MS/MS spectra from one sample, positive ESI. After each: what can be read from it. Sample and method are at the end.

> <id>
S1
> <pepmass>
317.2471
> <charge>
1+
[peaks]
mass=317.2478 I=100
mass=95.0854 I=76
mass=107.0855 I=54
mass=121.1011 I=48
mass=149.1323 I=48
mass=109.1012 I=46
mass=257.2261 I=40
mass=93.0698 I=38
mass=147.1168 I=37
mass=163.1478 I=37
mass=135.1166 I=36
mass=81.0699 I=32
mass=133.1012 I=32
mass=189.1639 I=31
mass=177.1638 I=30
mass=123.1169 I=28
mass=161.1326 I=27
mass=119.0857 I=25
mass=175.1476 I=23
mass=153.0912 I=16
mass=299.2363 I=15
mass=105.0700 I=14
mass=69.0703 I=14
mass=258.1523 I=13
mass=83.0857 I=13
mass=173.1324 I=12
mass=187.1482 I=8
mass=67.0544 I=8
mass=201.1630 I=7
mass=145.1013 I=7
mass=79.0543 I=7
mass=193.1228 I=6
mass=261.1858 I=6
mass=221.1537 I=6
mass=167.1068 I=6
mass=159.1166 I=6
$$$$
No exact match. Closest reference: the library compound, CC(CC(=O)O)C1CCC2C3CC(O)C4CC(O)CCC4(C)C3CCC12C ([M+H-2H2O]+ 343.2632), shifted by -26.0157 (-C2H2). That gives C21H33O2+. Treat the relationship as a lead only. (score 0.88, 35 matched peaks). RT = 271 s

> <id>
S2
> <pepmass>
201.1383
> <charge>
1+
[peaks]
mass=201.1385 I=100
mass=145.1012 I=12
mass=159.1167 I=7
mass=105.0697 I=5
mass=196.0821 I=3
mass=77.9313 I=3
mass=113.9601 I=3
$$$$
Main product ions: 159.1167 C12H15+, 145.1012 C11H13+, 105.0697 C8H9+. Composition C13H17N2+; not identified further. Estimated probability 0.93. RT = 270 s

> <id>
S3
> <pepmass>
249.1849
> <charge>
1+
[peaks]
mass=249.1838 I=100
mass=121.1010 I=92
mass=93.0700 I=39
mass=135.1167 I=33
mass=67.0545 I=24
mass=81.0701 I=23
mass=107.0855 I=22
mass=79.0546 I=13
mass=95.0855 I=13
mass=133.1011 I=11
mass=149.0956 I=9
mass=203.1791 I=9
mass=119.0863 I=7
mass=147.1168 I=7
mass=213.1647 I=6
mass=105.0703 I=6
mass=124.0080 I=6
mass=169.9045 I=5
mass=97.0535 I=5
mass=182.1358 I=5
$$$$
Composition C16H25O2+; not identified further. Estimated probability 1.00. RT = 267 s

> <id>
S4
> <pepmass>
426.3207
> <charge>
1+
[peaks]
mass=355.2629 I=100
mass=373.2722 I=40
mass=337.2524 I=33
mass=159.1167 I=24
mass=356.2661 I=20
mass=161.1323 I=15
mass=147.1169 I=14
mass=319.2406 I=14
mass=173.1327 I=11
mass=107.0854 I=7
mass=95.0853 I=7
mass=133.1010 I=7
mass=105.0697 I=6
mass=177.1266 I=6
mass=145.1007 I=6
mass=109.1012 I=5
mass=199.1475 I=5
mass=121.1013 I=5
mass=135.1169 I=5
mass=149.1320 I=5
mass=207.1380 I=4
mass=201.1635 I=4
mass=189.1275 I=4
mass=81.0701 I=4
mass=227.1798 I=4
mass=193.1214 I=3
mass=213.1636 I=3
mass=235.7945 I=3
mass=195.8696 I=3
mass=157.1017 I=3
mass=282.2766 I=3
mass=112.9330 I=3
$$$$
Tentative: cholic acid (C24H40O5, [M+NH4]+), C1C2C(C(O)CC3CC(O)CCC32C)C2CCC(C(C)CCC(=O)O)C2(C)C1O, or a close isomer. Compound class: Lipids and lipid-like molecules > Steroids and steroid derivatives. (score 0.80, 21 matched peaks). RT = 272 s

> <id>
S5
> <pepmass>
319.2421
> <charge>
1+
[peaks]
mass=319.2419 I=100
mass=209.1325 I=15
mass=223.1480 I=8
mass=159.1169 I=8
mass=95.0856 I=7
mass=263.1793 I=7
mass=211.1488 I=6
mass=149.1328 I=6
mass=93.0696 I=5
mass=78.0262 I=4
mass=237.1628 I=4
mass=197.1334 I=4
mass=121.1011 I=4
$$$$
Best ion formula, uncertain: C24H31+. Estimated probability 0.77. RT = 267 s

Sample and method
Sample origin: Rattus
MS platform: Q Exactive
Study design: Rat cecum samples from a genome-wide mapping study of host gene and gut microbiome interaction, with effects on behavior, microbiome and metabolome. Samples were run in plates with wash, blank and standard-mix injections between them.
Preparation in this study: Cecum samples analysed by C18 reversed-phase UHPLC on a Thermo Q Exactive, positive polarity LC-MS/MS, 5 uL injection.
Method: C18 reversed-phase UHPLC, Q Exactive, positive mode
Material: cecum
Title: SEED - Rat Cecum
